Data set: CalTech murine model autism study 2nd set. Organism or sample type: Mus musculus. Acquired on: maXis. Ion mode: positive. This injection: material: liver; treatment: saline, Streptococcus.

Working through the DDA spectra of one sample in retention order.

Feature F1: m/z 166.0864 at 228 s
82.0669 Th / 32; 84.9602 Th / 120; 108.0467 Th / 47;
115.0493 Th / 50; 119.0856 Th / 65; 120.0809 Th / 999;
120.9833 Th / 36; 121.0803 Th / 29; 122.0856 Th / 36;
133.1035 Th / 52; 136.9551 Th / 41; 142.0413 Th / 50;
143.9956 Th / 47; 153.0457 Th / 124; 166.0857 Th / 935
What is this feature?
Composition C9H12NO2+; not identified further. May be an in-source fragment.
Fragment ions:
m/z 120.0809 C8H10N+
m/z 166.0857 C9H12NO2+ precursor

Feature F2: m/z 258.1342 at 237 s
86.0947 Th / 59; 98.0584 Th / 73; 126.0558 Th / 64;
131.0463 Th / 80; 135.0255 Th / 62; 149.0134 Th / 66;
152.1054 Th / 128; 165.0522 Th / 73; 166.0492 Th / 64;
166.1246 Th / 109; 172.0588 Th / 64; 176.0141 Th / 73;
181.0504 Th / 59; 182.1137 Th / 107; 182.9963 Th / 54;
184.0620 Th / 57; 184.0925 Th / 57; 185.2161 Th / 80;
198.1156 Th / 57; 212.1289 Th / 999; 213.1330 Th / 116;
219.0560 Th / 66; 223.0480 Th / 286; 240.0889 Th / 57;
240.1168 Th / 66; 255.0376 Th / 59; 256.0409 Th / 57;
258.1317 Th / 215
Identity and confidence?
Composition C12H20NO5+; not identified further. Likely class: Carboxylic acids and derivatives.
Fragment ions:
m/z 126.0558 C6H8NO2+
m/z 181.0504 C9H9O4+
m/z 212.1289 C11H18NO3+
m/z 258.1317 C12H20NO5+ precursor

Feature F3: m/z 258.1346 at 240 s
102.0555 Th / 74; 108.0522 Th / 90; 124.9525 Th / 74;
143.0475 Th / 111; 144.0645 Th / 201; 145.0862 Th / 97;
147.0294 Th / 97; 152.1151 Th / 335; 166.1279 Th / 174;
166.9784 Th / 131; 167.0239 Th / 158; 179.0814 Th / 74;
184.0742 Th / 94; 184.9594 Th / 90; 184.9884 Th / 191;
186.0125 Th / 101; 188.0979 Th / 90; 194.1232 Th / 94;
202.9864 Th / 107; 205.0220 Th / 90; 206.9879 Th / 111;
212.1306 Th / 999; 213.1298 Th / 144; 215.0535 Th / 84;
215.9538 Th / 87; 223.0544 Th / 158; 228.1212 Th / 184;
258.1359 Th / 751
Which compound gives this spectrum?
Unknown.

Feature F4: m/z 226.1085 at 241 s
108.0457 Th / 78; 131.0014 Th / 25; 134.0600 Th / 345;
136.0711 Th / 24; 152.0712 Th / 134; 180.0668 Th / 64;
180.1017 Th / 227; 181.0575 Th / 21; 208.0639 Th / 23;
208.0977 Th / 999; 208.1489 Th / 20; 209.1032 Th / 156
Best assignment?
C11H16NO4+; most likely C11H15NO4 as [M+H]+. No structure assigned.
Fragment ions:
m/z 134.0600 C8H8NO+
m/z 152.0712 C8H10NO2+
m/z 180.0668 C9H10NO3+
m/z 180.1017 C10H14NO2+
m/z 208.0977 C11H14NO3+
Ranked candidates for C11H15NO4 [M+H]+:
CCOC(=O)C(C)n1c(C=O)ccc1CO (in silico): 15%
none of these: 85%

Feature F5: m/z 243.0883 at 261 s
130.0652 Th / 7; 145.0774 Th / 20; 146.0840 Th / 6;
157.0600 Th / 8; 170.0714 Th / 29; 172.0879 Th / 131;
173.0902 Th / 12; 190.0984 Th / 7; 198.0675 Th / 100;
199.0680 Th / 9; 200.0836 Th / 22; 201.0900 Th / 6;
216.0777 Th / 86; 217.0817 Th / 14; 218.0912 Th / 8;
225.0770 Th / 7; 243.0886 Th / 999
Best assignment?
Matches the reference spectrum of lumichrome. Formula C12H10N4O2, ion [M+H]+, structure Cc1cc2nc3c(=O)[nH]c(=O)[nH]c3nc2cc1C.
Fragment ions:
m/z 130.0652 C9H8N+
m/z 170.0714 C10H8N3+
m/z 172.0879 C10H10N3+
m/z 198.0675 C11H8N3O+
m/z 216.0777 C11H10N3O2+
m/z 225.0770 C12H9N4O+
m/z 243.0886 C12H11N4O2+ precursor

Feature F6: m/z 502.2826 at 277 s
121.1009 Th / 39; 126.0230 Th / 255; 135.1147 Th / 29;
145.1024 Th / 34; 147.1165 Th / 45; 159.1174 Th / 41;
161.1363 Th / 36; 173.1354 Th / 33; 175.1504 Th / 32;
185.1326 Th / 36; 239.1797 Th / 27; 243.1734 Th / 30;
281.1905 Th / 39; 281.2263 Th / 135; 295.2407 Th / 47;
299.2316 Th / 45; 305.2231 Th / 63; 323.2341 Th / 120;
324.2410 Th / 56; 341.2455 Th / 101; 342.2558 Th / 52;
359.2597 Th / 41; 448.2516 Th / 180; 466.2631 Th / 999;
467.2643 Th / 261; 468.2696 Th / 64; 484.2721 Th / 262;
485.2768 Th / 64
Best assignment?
C25H44NO7S+; most likely C25H43NO7S as [M+H]+. No structure assigned.
Fragment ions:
m/z 126.0230 C2H8NO3S+
m/z 147.1165 C11H15+
m/z 159.1174 C12H15+
m/z 359.2597 C23H35O3+
m/z 448.2516 C25H38NO4S+
m/z 466.2631 C25H40NO5S+
m/z 484.2721 C25H42NO6S+
Ranked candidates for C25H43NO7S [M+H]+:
CC(CC(=O)NCCS(=O)(=O)O)C1CCC2C3C(O)C(O)C4CC(O)CCC4(C)C3CCC12C (in silico): 14%
CC(CC(=O)NCCS(=O)(=O)O)C1CCC2C3C(O)CC4CC(O)CCC4(C)C3CC(O)C12C: 6%
none of these: 80%

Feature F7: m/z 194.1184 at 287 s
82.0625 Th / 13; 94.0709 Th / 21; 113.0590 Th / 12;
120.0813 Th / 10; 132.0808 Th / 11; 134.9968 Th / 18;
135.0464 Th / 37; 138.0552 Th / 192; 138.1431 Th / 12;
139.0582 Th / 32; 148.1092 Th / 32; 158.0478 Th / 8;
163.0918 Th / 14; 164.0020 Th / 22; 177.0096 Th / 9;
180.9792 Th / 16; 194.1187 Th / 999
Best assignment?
C11H16NO2+; most likely C11H15NO2 as [M+H]+. No structure assigned.
Fragment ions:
m/z 113.0590 C6H9O2+
m/z 120.0813 C8H10N+
m/z 132.0808 C9H10N+
m/z 138.0552 C7H8NO2+
m/z 194.1187 C11H16NO2+ precursor

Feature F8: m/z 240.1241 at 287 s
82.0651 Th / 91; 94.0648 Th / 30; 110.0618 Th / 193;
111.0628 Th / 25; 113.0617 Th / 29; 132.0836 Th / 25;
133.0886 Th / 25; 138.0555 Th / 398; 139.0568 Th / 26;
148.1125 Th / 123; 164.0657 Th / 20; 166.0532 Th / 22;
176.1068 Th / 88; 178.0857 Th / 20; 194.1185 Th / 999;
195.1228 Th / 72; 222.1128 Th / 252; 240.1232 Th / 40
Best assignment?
C12H18NO4+; most likely C12H17NO4 as [M+H]+. No structure assigned.
Fragment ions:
m/z 82.0651 C5H8N+
m/z 138.0555 C7H8NO2+
m/z 148.1125 C10H14N+
m/z 176.1068 C11H14NO+
m/z 194.1185 C11H16NO2+
m/z 222.1128 C12H16NO3+
m/z 240.1232 C12H18NO4+ precursor

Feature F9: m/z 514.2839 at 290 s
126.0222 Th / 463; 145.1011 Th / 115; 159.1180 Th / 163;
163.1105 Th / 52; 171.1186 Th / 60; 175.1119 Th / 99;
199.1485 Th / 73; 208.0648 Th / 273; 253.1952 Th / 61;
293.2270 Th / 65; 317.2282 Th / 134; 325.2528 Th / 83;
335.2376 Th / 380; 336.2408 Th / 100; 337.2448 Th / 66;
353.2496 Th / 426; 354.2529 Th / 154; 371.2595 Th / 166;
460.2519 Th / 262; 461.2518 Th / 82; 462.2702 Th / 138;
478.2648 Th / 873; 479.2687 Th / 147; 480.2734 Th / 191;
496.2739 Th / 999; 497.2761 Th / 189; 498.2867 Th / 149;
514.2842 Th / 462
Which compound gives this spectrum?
C26H44NO7S+; most likely C26H43NO7S as [M+H]+. No structure assigned.
Fragment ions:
m/z 126.0222 C2H8NO3S+
m/z 145.1011 C11H13+
m/z 159.1180 C12H15+
m/z 175.1119 C12H15O+
m/z 199.1485 C15H19+
m/z 208.0648 C7H14NO4S+
m/z 253.1952 C19H25+
m/z 317.2282 C24H29+
m/z 325.2528 C23H33O+
m/z 335.2376 C24H31O+
m/z 353.2496 C24H33O2+
m/z 371.2595 C24H35O3+
m/z 460.2519 C26H38NO4S+
m/z 478.2648 C26H40NO5S+
m/z 496.2739 C26H42NO6S+
m/z 514.2842 C26H44NO7S+ precursor
Ranked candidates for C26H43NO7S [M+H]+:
CC(CCC(=O)NCCS(=O)(=O)O)C1CCC2C3C(=O)C(O)C4CC(O)CCC4(C)C3CCC12C (in silico): 11%
7-oxo-taurodeoxycholate, CC(CCC(=O)NCCS(=O)(=O)O)C1CCC2C3C(=O)CC4CC(O)CCC4(C)C3CC(O)C12C: 9%
none of these: 80%

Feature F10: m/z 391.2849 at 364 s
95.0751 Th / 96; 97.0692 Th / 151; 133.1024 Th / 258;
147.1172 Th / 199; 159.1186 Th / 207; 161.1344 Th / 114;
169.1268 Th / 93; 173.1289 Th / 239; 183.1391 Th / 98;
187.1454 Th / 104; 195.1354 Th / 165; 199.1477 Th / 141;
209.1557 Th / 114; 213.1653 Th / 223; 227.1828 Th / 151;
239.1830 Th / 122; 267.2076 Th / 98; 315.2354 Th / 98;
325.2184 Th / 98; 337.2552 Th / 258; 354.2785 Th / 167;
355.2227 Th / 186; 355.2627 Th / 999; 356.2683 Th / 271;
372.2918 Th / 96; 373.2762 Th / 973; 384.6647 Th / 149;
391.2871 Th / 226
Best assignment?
Composition C24H39O4+; not identified further.
Fragment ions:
m/z 133.1024 C10H13+
m/z 147.1172 C11H15+
m/z 183.1391 C11H19O2+
m/z 199.1477 C15H19+
m/z 213.1653 C16H21+
m/z 325.2184 C22H29O2+
m/z 355.2627 C24H35O2+
m/z 373.2762 C24H37O3+
m/z 391.2871 C24H39O4+ precursor
Ranked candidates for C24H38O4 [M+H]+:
7alpha-hydroxy-3-oxo-5beta-cholan-24-oate, CC(CCC(=O)O)C1CCC2C3C(O)CC4CC(=O)CCC4(C)C3CCC12C: 10%
12alpha-hydroxy-3-oxo-5beta-cholan-24-oate, CC(CCC(=O)O)C1CCC2C3CCC4CC(=O)CCC4(C)C3CC(O)C12C: 7%
3a,7k-chenodeoxy-cholic-acid, CC(CCC(=O)O)C1CCC2C3C(=O)CC4CC(O)CCC4(C)C3CCC12C: 5%
CC(CCC(=O)O)C1CCC2C3CC(=O)C4CC(O)CCC4(C)C3CCC12C: 4%
none of these: 74%

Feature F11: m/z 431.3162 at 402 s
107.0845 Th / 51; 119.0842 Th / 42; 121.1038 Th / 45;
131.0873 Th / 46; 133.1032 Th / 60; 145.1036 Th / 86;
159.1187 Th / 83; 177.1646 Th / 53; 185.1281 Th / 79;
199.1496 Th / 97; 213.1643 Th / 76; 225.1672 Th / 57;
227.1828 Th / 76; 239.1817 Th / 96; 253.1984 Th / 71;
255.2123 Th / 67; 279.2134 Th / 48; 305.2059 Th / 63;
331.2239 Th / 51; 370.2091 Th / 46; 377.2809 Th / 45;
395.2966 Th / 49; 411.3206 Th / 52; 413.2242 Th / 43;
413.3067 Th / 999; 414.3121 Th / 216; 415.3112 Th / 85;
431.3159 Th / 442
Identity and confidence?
Composition C27H43O4+; not identified further.
Fragment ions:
m/z 177.1646 C13H21+
m/z 199.1496 C15H19+
m/z 213.1643 C16H21+
m/z 255.2123 C19H27+
m/z 395.2966 C27H39O2+
m/z 413.3067 C27H41O3+
m/z 431.3159 C27H43O4+ precursor

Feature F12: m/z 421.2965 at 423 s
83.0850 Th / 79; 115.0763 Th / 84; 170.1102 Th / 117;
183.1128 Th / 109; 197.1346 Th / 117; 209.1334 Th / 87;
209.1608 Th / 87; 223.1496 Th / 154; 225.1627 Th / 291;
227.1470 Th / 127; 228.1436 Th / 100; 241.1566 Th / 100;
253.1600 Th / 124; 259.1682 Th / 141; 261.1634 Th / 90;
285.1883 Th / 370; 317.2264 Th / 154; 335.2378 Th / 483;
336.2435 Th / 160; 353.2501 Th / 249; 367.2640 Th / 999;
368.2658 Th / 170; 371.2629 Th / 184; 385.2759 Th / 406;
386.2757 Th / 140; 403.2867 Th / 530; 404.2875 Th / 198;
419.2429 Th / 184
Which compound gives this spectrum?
Composition C25H41O5+; not identified further. Likely class: Steroids and steroid derivatives.
Fragment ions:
m/z 83.0850 C6H11+
m/z 115.0763 C6H11O2+
m/z 170.1102 C13H14+•
m/z 209.1334 C16H17+
m/z 223.1496 C17H19+
m/z 317.2264 C24H29+
m/z 335.2378 C24H31O+
m/z 353.2501 C24H33O2+
m/z 367.2640 C25H35O2+
m/z 385.2759 C25H37O3+
m/z 403.2867 C25H39O4+
Ranked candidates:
COC(=O)CCC(C)C1CCC2C3C(=O)CC4CC(O)CCC4(C)C3CC(O)C12C as [M+H]+: 44%
COC(=O)CCC(C)C1CC(O)C2C3C(O)CC4CC(O)CCC4(C)C3CC(O)C12C as [M+H-H2O]+: 7%
none of these: 49%

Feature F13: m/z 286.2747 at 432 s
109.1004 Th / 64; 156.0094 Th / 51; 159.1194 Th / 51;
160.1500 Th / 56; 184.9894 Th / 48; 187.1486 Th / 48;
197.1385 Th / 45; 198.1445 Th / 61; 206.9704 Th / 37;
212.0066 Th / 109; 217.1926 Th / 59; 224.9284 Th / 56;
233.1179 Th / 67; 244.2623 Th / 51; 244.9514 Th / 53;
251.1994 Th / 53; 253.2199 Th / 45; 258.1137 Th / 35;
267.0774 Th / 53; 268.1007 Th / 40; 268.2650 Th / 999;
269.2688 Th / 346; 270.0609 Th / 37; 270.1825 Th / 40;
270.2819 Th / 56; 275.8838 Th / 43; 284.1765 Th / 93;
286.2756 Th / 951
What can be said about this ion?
Composition C17H36NO2+; not identified further.
Fragment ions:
m/z 109.1004 C8H13+
m/z 268.2650 C17H34NO+
m/z 286.2756 C17H36NO2+ precursor
Ranked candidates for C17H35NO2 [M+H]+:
3-dehydro-15-methylhexadecasphinganine, CC(C)CCCCCCCCCCCC(=O)C(N)CO: 8%
none of these: 92%

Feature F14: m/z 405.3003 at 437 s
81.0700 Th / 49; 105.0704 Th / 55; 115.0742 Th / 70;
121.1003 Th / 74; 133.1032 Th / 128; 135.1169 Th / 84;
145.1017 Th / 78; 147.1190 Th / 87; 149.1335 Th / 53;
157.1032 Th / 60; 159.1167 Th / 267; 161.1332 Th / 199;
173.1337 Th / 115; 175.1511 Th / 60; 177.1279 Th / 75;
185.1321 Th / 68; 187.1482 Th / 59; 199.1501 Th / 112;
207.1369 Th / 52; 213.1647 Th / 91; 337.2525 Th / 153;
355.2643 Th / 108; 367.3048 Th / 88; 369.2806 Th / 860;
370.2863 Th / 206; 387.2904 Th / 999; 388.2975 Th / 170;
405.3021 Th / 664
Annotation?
Level 3: C25H40O4 | [M+H]+ | COC(=O)CCC(C)C1CCC2C3CC(=O)C4CC(O)CCC4(C)C3CCC12C or isomer.
Fragment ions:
m/z 81.0700 C6H9+
m/z 105.0704 C8H9+
m/z 135.1169 C10H15+
m/z 145.1017 C11H13+
m/z 149.1335 C11H17+
m/z 159.1167 C12H15+
m/z 161.1332 C12H17+
m/z 173.1337 C13H17+
m/z 177.1279 C12H17O+
m/z 185.1321 C14H17+
m/z 187.1482 C14H19+
m/z 213.1647 C16H21+
m/z 337.2525 C24H33O+
m/z 355.2643 C24H35O2+
m/z 369.2806 C25H37O2+
m/z 387.2904 C25H39O3+
m/z 405.3021 C25H41O4+ precursor

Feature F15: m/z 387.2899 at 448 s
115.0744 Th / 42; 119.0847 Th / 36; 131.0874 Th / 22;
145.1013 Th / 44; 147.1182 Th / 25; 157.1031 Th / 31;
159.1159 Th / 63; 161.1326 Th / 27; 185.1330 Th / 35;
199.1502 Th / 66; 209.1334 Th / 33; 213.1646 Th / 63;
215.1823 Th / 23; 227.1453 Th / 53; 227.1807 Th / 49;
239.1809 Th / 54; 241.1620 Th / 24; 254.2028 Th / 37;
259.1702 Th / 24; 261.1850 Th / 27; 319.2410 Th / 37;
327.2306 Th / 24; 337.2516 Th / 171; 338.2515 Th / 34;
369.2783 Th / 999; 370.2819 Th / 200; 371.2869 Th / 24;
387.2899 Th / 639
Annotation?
Composition C25H39O3+; not identified further.
Fragment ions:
m/z 145.1013 C11H13+
m/z 213.1646 C16H21+
m/z 227.1807 C17H23+
m/z 239.1809 C18H23+
m/z 337.2516 C24H33O+
m/z 369.2783 C25H37O2+
m/z 387.2899 C25H39O3+ precursor

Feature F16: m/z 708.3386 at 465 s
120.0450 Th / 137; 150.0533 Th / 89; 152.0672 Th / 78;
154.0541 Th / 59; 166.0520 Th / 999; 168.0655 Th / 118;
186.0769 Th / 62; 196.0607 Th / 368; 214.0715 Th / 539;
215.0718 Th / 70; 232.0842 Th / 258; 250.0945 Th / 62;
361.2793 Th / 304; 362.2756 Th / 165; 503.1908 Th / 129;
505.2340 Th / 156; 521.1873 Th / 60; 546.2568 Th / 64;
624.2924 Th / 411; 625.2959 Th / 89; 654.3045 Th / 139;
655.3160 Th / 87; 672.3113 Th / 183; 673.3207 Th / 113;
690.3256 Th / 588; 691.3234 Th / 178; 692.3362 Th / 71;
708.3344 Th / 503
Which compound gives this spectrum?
Ion C38H45F3N5O5+; neutral C38H44F3N5O5, RDBE 18; structure open.
Fragment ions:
m/z 150.0533 C6H7F3N+
m/z 152.0672 C3H10N3O4+
m/z 168.0655 C8H10NO3+
m/z 196.0607 C9H10NO4+
m/z 214.0715 C9H12NO5+
m/z 362.2756 C16H36N5O4+
m/z 521.1873 C29H27F2N2O5+
m/z 624.2924 C36H41F3NO5+
m/z 654.3045 C38H39F3N5O2+
m/z 672.3113 C38H42F2N4O5+•
m/z 673.3207 C38H43F2N4O5+
m/z 690.3256 C38H43F3N5O4+
m/z 708.3344 C38H45F3N5O5+ precursor

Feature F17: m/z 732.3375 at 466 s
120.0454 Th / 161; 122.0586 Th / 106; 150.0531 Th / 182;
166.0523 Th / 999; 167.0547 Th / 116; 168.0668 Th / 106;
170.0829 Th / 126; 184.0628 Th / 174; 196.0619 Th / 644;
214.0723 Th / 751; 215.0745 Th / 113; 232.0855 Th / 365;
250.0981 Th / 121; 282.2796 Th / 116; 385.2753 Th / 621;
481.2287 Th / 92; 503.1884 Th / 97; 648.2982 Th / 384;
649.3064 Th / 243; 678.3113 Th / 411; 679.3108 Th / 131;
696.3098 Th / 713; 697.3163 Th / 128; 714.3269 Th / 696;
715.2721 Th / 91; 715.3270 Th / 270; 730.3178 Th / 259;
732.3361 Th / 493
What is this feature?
Formula only (level 4): C35H44F3N7O7, [M+H]+.
Fragment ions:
m/z 122.0586 C5H6N4+•
m/z 170.0829 C5H13FNO4+
m/z 282.2796 C18H36NO+
m/z 678.3113 C33H43F3N5O7+
m/z 697.3163 C35H43F2N6O7+
m/z 714.3269 C35H43F3N7O6+
m/z 732.3361 C35H45F3N7O7+ precursor

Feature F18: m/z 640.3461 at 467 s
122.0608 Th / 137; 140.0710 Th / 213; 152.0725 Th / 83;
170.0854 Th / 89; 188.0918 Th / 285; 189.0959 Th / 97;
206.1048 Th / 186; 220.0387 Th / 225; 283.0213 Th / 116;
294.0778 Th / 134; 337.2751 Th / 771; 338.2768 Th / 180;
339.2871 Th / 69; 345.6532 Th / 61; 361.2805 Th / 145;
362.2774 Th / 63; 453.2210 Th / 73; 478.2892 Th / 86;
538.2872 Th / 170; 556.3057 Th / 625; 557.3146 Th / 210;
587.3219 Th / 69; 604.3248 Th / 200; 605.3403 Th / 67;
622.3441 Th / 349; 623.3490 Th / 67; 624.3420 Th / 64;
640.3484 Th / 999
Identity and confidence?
C29H55NO12P+; most likely C29H54NO12P as [M+H]+. No structure assigned. Likely class: Glycerophospholipids.
Fragment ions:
m/z 122.0608 C7H8NO+
m/z 140.0710 C7H10NO2+
m/z 188.0918 C8H14NO4+
m/z 283.0213 C8H12O9P+
m/z 294.0778 C17H12NO4+
m/z 337.2751 C21H37O3+
m/z 556.3057 C28H47NO8P+
m/z 557.3146 C28H48NO8P+•
m/z 587.3219 C26H52O12P+
m/z 604.3248 C29H51NO10P+
m/z 640.3484 C29H55NO12P+ precursor
Ranked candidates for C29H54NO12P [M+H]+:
CCCCCC=CCC=CCCCCCCCC(=O)OCC(O)COP(=O)(O)OCCNCC1(O)OCC(O)C(O)C1O: 44%
CCCCCC=CCC=CCCCCCCCC(=O)OC(CO)COP(=O)(O)OCCNCC1(O)OCC(O)C(O)C1O: 27%
Hexosyl LPE 18:2, CCCCCC=CCC=CCCCCCCCC(=O)OC(CO)COP(=O)(O)OCCNC1OC(CO)C(O)C(O)C1O: 6%
none of these: 23%

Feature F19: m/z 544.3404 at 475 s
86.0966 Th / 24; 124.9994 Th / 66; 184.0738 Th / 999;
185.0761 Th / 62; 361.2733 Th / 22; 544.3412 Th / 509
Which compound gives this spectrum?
C28H51NO7P+; most likely C28H50NO7P as [M+H]+. No structure assigned.
Fragment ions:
m/z 124.9994 C2H6O4P+
m/z 184.0738 C5H15NO4P+
m/z 544.3412 C28H51NO7P+ precursor

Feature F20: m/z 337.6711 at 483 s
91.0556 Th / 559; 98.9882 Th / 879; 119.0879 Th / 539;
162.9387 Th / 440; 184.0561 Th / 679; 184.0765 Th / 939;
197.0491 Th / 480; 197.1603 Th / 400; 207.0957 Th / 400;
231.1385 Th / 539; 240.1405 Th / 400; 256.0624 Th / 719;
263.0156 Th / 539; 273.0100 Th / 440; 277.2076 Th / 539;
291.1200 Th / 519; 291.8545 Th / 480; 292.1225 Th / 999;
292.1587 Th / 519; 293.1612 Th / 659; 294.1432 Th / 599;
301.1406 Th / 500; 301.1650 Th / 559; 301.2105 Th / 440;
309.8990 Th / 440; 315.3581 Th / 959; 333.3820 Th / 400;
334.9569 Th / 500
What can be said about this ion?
Unknown.

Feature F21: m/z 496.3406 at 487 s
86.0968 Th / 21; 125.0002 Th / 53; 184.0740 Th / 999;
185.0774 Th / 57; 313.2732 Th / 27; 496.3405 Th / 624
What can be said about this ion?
Composition C24H51NO7P+; not identified further.
Fragment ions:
m/z 125.0002 C2H6O4P+
m/z 184.0740 C5H15NO4P+
m/z 496.3405 C24H51NO7P+ precursor

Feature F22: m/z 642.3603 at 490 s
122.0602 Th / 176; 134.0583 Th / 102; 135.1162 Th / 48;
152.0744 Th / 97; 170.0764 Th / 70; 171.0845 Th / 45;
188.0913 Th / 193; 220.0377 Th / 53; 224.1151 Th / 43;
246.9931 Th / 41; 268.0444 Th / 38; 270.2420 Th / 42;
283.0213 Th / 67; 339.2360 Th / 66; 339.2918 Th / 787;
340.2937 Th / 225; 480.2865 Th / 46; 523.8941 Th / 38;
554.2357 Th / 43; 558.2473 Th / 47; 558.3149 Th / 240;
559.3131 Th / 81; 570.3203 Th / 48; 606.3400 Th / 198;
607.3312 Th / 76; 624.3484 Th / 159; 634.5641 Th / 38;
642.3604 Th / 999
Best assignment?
Formula C33H45F2N7O4 ([M+H]+), rings plus double bonds: 14. No structure assigned.
Fragment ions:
m/z 122.0602 C7H8NO+
m/z 135.1162 C10H15+
m/z 480.2865 C28H38N3O4+
m/z 570.3203 C29H41FN7O4+
m/z 606.3400 C33H42F2N7O2+
m/z 624.3484 C33H44F2N7O3+
m/z 642.3604 C33H46F2N7O4+ precursor
